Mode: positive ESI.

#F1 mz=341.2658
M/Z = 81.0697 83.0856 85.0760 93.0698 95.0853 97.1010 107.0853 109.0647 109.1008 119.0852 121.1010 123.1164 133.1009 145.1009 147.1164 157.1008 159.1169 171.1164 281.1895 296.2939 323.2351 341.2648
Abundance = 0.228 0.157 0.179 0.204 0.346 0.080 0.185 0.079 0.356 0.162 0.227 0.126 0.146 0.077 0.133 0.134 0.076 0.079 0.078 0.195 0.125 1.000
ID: Ion C18H38NaO4+, likely [M+Na]+ of C18H38O4; structure open. Another ion of the same compound would help confirm this. Confidence 0.91. Retention time: 10.9 min.
Peaks:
341.2648 C18H38NaO4+ precursor
147.1164 C11H15+ (loss of C7H23NaO4)
133.1009 C10H13+
123.1164 C9H15+
121.1010 C9H13+
119.0852 C9H11+
109.1008 C8H13+
109.0647 C7H9O+
107.0853 C8H11+
97.1010 C7H13+
95.0853 C7H11+
93.0698 C7H9+
83.0856 C6H11+
81.0697 C6H9+

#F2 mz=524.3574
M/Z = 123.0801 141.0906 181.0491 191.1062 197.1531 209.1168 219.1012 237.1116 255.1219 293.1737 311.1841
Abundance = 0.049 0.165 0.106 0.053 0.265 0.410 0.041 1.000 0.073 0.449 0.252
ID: Best ion formula, uncertain: C29H50NO7+. Confidence 0.85. Retention time: 10.9 min.
Peaks:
311.1841 C17H27O5+
293.1737 C17H25O4+
255.1219 C13H19O5+
237.1116 C13H17O4+
219.1012 C13H15O3+
209.1168 C12H17O3+
197.1531 C12H21O2+
191.1062 C12H15O2+
181.0491 C9H9O4+
141.0906 C8H13O2+
123.0801 C8H11O+

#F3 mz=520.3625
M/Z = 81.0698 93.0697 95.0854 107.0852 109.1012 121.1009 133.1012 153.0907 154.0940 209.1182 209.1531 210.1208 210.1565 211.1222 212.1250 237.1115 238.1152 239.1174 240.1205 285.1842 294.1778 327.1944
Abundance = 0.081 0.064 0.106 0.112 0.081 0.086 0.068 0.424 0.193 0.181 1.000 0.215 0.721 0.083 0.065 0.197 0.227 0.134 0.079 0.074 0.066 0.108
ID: Ion C30H50NO6+, likely [M+NH4]+ of C30H46O6; structure open. Confidence 0.94. Retention time: 11.0 min.
Peaks:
285.1842 C19H25O2+
237.1115 C13H17O4+
209.1531 C13H21O2+
153.0907 C9H13O2+
133.1012 C10H13+
121.1009 C9H13+
109.1012 C8H13+
107.0852 C8H11+
95.0854 C7H11+
93.0697 C7H9+
81.0698 C6H9+

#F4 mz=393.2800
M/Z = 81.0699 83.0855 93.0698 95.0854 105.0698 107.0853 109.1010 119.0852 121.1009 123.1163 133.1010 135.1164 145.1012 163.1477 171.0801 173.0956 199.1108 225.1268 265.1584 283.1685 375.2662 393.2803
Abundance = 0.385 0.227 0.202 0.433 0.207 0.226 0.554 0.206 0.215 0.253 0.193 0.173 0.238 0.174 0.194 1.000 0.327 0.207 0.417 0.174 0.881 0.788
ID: Composition C27H37O2+; not identified further. Confidence 0.97. Retention time: 11.0 min.
Peaks:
393.2803 C27H37O2+ precursor
283.1685 C19H23O2+ (loss of C8H14)
265.1584 C19H21O+ (loss of C8H16O)
225.1268 C16H17O+ (loss of C11H20O)
199.1108 C14H15O+ (loss of C13H22O)
173.0956 C12H13O+
171.0801 C12H11O+
163.1477 C12H19+
145.1012 C11H13+
135.1164 C10H15+
133.1010 C10H13+
123.1163 C9H15+
121.1009 C9H13+
119.0852 C9H11+
109.1010 C8H13+
107.0853 C8H11+
105.0698 C8H9+
95.0854 C7H11+
93.0698 C7H9+
83.0855 C6H11+
81.0699 C6H9+

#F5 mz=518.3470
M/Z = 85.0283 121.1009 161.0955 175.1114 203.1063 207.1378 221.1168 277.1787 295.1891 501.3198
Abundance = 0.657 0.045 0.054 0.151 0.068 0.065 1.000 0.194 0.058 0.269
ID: Ion C30H48NO6+, likely [M+NH4]+ of C30H44O6; structure open. Confidence 0.84. Retention time: 11.1 min.
Peaks:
501.3198 C30H45O6+ (loss of NH3)
295.1891 C17H27O4+
277.1787 C17H25O3+
221.1168 C13H17O3+
207.1378 C13H19O2+
203.1063 C13H15O2+
175.1114 C12H15O+
161.0955 C11H13O+
121.1009 C9H13+
85.0283 C4H5O2+

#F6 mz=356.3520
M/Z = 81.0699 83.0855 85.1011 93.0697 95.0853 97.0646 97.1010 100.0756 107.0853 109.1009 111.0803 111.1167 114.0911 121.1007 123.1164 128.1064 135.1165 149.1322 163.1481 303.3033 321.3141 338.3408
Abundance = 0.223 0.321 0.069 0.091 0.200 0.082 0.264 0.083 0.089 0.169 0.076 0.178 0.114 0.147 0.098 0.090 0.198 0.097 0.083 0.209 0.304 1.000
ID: Composition C22H46NO2+; not identified further. Likely class: Fatty Acyls. Confidence 1.00. Retention time: 11.1 min.
Peaks:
338.3408 C22H44NO+ (loss of H2O)
321.3141 C22H41O+ (loss of H2O + NH3)
303.3033 C22H39+ (loss of 2 H2O + NH3)
163.1481 C12H19+ (loss of C10H27NO2)
149.1322 C11H17+
135.1165 C10H15+
128.1064 C7H14NO+
123.1164 C9H15+
121.1007 C9H13+
114.0911 C6H12NO+
111.1167 C8H15+
111.0803 C7H11O+
109.1009 C8H13+
107.0853 C8H11+
100.0756 C5H10NO+
97.1010 C7H13+
97.0646 C6H9O+
95.0853 C7H11+
93.0697 C7H9+
85.1011 C6H13+
83.0855 C6H11+
81.0699 C6H9+

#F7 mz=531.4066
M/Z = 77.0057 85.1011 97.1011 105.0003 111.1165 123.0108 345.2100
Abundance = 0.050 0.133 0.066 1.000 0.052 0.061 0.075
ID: Ion C30H59O5S+, likely [M+H]+ of C30H58O5S; structure open. Likely class: Carboxylic acids and derivatives. Confidence 0.96. Retention time: 11.2 min.
Possible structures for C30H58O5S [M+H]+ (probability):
Didodecyl 3,3'-sulphinylbispropionate, CCCCCCCCCCCCOC(=O)CC[S+]([O-])CCC(=O)OCCCCCCCCCCCC 0.44
CCCCCCCCCCCCOC(=O)CCSCCC(=O)OCCCCCCC(O)CCCCC 0.04
CCCCCCCCCCCCOC(=O)CCSCC(O)C(=O)OCCCCCCCCCCCC 0.03
CCCCCCCCCCCCOC(=O)CCSCCC(=O)OCCCCCCCCCCCCO (in silico) 0.03
not listed 0.46
Peaks:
123.0108 C3H7O3S+
111.1165 C8H15+
105.0003 C3H5O2S+
97.1011 C7H13+
85.1011 C6H13+
77.0057 C2H5OS+

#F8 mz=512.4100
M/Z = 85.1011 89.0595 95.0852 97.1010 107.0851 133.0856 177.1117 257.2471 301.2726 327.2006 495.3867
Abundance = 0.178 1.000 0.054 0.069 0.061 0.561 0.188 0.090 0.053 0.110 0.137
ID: Precursor ion composition C33H54NO3+; no structure assigned. Retention time: 11.4 min.
Peaks:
301.2726 C18H37O3+
257.2471 C16H33O2+
107.0851 C8H11+
97.1010 C7H13+
95.0852 C7H11+
85.1011 C6H13+

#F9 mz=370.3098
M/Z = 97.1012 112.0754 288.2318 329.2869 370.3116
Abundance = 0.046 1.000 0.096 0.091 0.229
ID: Composition C25H40NO+; not identified further. Confidence 0.96. Retention time: 11.5 min.
Peaks:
370.3116 C25H40NO+ precursor
288.2318 C19H30NO+ (loss of C6H10)
112.0754 C6H10NO+
97.1012 C7H13+

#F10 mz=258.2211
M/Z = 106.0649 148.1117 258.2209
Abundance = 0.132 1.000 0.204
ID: Ion C18H28N+, likely [M+H]+ of C18H27N; structure open. Confidence 0.96. Retention time: 11.6 min.
Peaks:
258.2209 C18H28N+ precursor
148.1117 C10H14N+ (loss of C8H14)
106.0649 C7H8N+ (loss of C11H20)

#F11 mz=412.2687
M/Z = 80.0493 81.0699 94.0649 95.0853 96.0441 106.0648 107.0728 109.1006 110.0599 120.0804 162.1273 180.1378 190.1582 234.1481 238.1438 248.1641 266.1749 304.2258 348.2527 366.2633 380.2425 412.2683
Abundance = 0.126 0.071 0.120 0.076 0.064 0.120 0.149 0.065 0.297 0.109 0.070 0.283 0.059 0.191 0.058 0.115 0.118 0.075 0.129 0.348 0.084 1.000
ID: Best ion formula, uncertain: C22H38NO6+. Confidence 0.70. Retention time: 11.7 min.
Peaks:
412.2683 C22H38NO6+ precursor
380.2425 C21H34NO5+ (loss of CH4O)
366.2633 C21H36NO4+ (loss of CH2O2)
348.2527 C21H34NO3+ (loss of CH2O2 + H2O)
304.2258 C19H30NO2+ (loss of C3H8O4)
266.1749 C15H24NO3+ (loss of C7H14O3)
248.1641 C15H22NO2+ (loss of C7H16O4)
238.1438 C13H20NO3+ (loss of C9H18O3)
234.1481 C14H20NO2+ (loss of C8H18O4)
190.1582 C13H20N+
180.1378 C11H18NO+
162.1273 C11H16N+
120.0804 C8H10N+
110.0599 C6H8NO+
109.1006 C8H13+
107.0728 C7H9N+•
106.0648 C7H8N+
96.0441 C5H6NO+
95.0853 C7H11+
94.0649 C6H8N+
81.0699 C6H9+
80.0493 C5H6N+

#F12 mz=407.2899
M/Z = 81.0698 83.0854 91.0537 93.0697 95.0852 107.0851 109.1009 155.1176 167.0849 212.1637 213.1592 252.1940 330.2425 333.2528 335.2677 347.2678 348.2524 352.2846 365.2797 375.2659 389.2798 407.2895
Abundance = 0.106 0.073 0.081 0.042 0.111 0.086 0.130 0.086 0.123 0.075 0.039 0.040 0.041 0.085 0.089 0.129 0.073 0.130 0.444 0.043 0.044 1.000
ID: Composition C23H39N2O4+; not identified further. Confidence 0.92. Retention time: 11.7 min.
Peaks:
407.2895 C23H39N2O4+ precursor
389.2798 C23H37N2O3+ (loss of H2O)
365.2797 C21H37N2O3+ (loss of C2H2O)
352.2846 C21H38NO3+ (loss of C2HNO)
348.2524 C21H34NO3+ (loss of C2H5NO)
347.2678 C21H35N2O2+ (loss of C2H4O2)
335.2677 C20H35N2O2+ (loss of C3H4O2)
333.2528 C20H33N2O2+ (loss of C3H6O2)
330.2425 C21H32NO2+ (loss of C2H7NO2)
213.1592 C11H21N2O2+ (loss of C12H18O2)
212.1637 C12H22NO2+ (loss of C11H17NO2)
167.0849 C13H11+
155.1176 C8H15N2O+
109.1009 C8H13+
107.0851 C8H11+
95.0852 C7H11+
93.0697 C7H9+
91.0537 C7H7+
83.0854 C6H11+
81.0698 C6H9+

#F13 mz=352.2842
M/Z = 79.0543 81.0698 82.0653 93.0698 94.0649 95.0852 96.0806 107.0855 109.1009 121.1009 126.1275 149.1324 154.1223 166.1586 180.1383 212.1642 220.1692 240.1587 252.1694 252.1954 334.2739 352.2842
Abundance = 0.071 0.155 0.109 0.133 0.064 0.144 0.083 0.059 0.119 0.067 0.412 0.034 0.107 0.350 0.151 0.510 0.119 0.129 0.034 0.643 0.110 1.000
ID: Composition C21H38NO3+; not identified further. Confidence 0.99. Retention time: 11.7 min.
Peaks:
352.2842 C21H38NO3+ precursor
334.2739 C21H36NO2+ (loss of H2O)
252.1954 C15H26NO2+ (loss of C6H12O)
240.1587 C13H22NO3+ (loss of C8H16)
220.1692 C14H22NO+ (loss of C7H16O2)
212.1642 C12H22NO2+ (loss of C9H16O)
180.1383 C11H18NO+ (loss of C10H20O2)
166.1586 C11H20N+ (loss of C10H18O3)
154.1223 C9H16NO+ (loss of C12H22O2)
149.1324 C11H17+
126.1275 C8H16N+
121.1009 C9H13+
109.1009 C8H13+
107.0855 C8H11+
96.0806 C6H10N+
95.0852 C7H11+
94.0649 C6H8N+
93.0698 C7H9+
82.0653 C5H8N+
81.0698 C6H9+
79.0543 C6H7+

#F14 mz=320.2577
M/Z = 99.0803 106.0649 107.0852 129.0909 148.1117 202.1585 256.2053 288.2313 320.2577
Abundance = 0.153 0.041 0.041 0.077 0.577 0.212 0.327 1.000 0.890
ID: Ion C20H34NO2+, likely [M+H]+ of C20H33NO2; structure open. Confidence 0.98. Retention time: 11.7 min.
Peaks:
320.2577 C20H34NO2+ precursor
288.2313 C19H30NO+ (loss of CH4O)
256.2053 C18H26N+ (loss of C2H8O2)
202.1585 C14H20N+ (loss of C6H14O2)
148.1117 C10H14N+ (loss of C10H20O2)
129.0909 C7H13O2+ (loss of C13H21N)
107.0852 C8H11+
106.0649 C7H8N+
99.0803 C6H11O+

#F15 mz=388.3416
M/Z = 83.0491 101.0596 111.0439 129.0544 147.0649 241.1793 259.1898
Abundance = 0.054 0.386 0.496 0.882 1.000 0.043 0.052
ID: Composition C22H46NO4+; not identified further. Likely class: Fatty Acyls. Confidence 1.00. Retention time: 11.9 min.
Peaks:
259.1898 C14H27O4+ (loss of C8H19N)
147.0649 C6H11O4+
129.0544 C6H9O3+
111.0439 C6H7O2+
101.0596 C5H9O2+
83.0491 C5H7O+

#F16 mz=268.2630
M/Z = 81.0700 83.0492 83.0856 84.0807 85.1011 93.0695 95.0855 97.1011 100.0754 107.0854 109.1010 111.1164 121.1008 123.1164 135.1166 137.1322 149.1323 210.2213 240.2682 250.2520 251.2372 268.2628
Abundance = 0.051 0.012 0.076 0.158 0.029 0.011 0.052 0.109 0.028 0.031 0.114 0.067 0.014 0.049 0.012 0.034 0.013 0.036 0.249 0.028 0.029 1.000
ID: Composition C17H34NO+; not identified further. Confidence 0.94. Retention time: 12.4 min.
Peaks:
268.2628 C17H34NO+ precursor
251.2372 C17H31O+ (loss of NH3)
250.2520 C17H32N+ (loss of H2O)
240.2682 C16H34N+ (loss of CO)
210.2213 C14H28N+ (loss of C3H6O)
137.1322 C10H17+ (loss of C7H17NO)
135.1166 C10H15+ (loss of C7H19NO)
123.1164 C9H15+ (loss of C8H19NO)
121.1008 C9H13+ (loss of C8H21NO)
111.1164 C8H15+ (loss of C9H19NO)
109.1010 C8H13+ (loss of C9H21NO)
107.0854 C8H11+ (loss of C9H23NO)
100.0754 C5H10NO+ (loss of C12H24)
97.1011 C7H13+ (loss of C10H21NO)
95.0855 C7H11+ (loss of C10H23NO)
93.0695 C7H9+ (loss of C10H25NO)
85.1011 C6H13+ (loss of C11H21NO)
84.0807 C5H10N+ (loss of C12H24O)
83.0856 C6H11+ (loss of C11H23NO)
83.0492 C5H7O+ (loss of C12H27N)
81.0700 C6H9+ (loss of C11H25NO)

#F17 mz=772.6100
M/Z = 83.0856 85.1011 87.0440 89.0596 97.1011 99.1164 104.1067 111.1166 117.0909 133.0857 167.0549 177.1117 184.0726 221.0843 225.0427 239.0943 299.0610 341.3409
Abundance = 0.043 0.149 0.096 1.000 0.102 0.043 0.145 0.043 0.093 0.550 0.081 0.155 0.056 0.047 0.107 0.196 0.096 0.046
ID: Ion C40H86NO12+, likely [M+NH4]+ of C40H82O12; structure open. Likely class: Organooxygen compounds. Confidence 0.95. Retention time: 12.5 min.
Possible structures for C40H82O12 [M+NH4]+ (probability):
CCCCCCCCCCCCCCCCCCOCCOCCOCCOCCOCCOCCOCCOCCOCCOCCOCCO 0.51
not listed 0.49
Peaks:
341.3409 C22H45O2+
177.1117 C8H17O4+
167.0549 C5H11O6+
133.0857 C6H13O3+
117.0909 C6H13O2+
111.1166 C8H15+
99.1164 C7H15+
97.1011 C7H13+
89.0596 C4H9O2+
87.0440 C4H7O2+
85.1011 C6H13+
83.0856 C6H11+

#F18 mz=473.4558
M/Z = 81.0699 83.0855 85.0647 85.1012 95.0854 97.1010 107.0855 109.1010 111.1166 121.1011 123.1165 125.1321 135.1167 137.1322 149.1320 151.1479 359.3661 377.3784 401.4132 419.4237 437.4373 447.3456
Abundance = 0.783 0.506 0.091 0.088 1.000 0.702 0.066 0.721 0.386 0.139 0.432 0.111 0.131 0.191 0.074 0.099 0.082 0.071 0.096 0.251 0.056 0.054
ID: Ion C29H61O4+, likely [M+H]+ of C29H60O4; structure open. Confidence 0.99. Retention time: 12.5 min.
Peaks:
419.4237 C29H55O+ (loss of 3 H2O)
401.4132 C29H53+ (loss of H8O4)
359.3661 C26H47+ (loss of C3H14O4)
151.1479 C11H19+
149.1320 C11H17+
137.1322 C10H17+
135.1167 C10H15+
125.1321 C9H17+
123.1165 C9H15+
121.1011 C9H13+
111.1166 C8H15+
109.1010 C8H13+
107.0855 C8H11+
97.1010 C7H13+
95.0854 C7H11+
85.1012 C6H13+
85.0647 C5H9O+
83.0855 C6H11+
81.0699 C6H9+

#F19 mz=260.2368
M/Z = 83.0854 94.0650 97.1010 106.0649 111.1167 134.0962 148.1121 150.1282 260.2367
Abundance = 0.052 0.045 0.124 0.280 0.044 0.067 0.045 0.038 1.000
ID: Composition C18H30N+; not identified further. Confidence 0.99. Retention time: 12.5 min.
Peaks:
260.2367 C18H30N+ precursor
150.1282 C10H16N+ (loss of C8H14)
148.1121 C10H14N+ (loss of C8H16)
134.0962 C9H12N+ (loss of C9H18)
111.1167 C8H15+ (loss of C10H15N)
106.0649 C7H8N+ (loss of C11H22)
97.1010 C7H13+ (loss of C11H17N)
94.0650 C6H8N+ (loss of C12H22)
83.0854 C6H11+ (loss of C12H19N)

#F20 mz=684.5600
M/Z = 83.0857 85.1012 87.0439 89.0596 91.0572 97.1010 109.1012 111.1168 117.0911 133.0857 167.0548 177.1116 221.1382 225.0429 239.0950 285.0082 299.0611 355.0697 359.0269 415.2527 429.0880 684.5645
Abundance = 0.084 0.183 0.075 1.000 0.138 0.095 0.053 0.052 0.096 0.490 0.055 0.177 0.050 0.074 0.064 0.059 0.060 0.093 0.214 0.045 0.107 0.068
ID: Composition C36H78NO10+; not identified further. Likely class: Organooxygen compounds. Confidence 0.97. Retention time: 12.5 min.
Peaks:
684.5645 C36H78NO10+ precursor
415.2527 C18H39O10+
167.0548 C5H11O6+
117.0911 C6H13O2+
111.1168 C8H15+
109.1012 C8H13+
97.1010 C7H13+
87.0439 C4H7O2+
85.1012 C6H13+
83.0857 C6H11+

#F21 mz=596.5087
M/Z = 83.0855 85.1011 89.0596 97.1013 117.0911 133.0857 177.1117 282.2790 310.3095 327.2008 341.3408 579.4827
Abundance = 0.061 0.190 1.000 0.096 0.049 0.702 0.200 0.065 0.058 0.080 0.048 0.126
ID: Ion C32H70NO8+, likely [M+NH4]+ of C32H66O8; structure open. Likely class: Organooxygen compounds. Confidence 0.95. Retention time: 12.5 min.
Possible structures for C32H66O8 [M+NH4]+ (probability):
CCCCCCCCCCCCCCCCCCOCCOCCOCCOCCOCCOCCOCCO 0.51
not listed 0.49
Peaks:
579.4827 C32H67O8+ (loss of NH3)
327.2008 C14H31O8+
310.3095 C20H40NO+
282.2790 C18H36NO+
117.0911 C6H13O2+
97.1013 C7H13+
85.1011 C6H13+
83.0855 C6H11+

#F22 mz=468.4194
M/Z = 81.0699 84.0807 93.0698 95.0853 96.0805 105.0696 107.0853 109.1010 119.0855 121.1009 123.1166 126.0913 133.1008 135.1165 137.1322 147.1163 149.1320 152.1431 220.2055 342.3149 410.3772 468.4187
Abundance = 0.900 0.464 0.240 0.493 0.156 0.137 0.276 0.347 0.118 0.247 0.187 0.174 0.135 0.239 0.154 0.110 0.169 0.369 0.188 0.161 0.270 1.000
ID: Ion C32H54NO+, likely [M+H]+ of C32H53NO; structure open. Likely class: Prenol lipids. Confidence 0.86. Retention time: 12.8 min.
Peaks:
468.4187 C32H54NO+ precursor
410.3772 C29H48N+ (loss of C3H6O)
342.3149 C24H40N+ (loss of C8H14O)
220.2055 C15H26N+
152.1431 C10H18N+
149.1320 C11H17+
147.1163 C11H15+
137.1322 C10H17+
135.1165 C10H15+
133.1008 C10H13+
126.0913 C7H12NO+
123.1166 C9H15+
121.1009 C9H13+
119.0855 C9H11+
109.1010 C8H13+
107.0853 C8H11+
105.0696 C8H9+
96.0805 C6H10N+
95.0853 C7H11+
93.0698 C7H9+
84.0807 C5H10N+
81.0699 C6H9+

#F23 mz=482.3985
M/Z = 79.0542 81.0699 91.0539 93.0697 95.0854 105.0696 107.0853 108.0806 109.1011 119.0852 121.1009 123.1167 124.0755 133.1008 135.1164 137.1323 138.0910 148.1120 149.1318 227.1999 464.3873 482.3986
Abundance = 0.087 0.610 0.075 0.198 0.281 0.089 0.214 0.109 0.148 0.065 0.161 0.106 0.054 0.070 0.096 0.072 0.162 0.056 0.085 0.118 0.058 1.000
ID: Ion C32H52NO2+, likely [M+H]+ of C32H51NO2; structure open. Confidence 0.78. Retention time: 12.8 min.
Peaks:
482.3986 C32H52NO2+ precursor
464.3873 C32H50NO+ (loss of H2O)
227.1999 C14H27O2+
149.1318 C11H17+
148.1120 C10H14N+
138.0910 C8H12NO+
137.1323 C10H17+
135.1164 C10H15+
133.1008 C10H13+
124.0755 C7H10NO+
123.1167 C9H15+
121.1009 C9H13+
119.0852 C9H11+
109.1011 C8H13+
108.0806 C7H10N+
107.0853 C8H11+
105.0696 C8H9+
95.0854 C7H11+
93.0697 C7H9+
91.0539 C7H7+
81.0699 C6H9+
79.0542 C6H7+
